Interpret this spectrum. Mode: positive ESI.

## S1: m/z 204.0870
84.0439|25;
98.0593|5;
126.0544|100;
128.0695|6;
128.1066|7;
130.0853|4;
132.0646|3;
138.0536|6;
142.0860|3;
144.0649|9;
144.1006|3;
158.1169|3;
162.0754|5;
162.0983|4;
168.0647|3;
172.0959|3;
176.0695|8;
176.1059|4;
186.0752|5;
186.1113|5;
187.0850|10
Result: Ion formula C8H14NO5+; adduct and structure open. Confidence 0.99. tR 0.9 min.

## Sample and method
Source given for the study: environmental samples
Instrument: LTQ Orbitrap Elite
Run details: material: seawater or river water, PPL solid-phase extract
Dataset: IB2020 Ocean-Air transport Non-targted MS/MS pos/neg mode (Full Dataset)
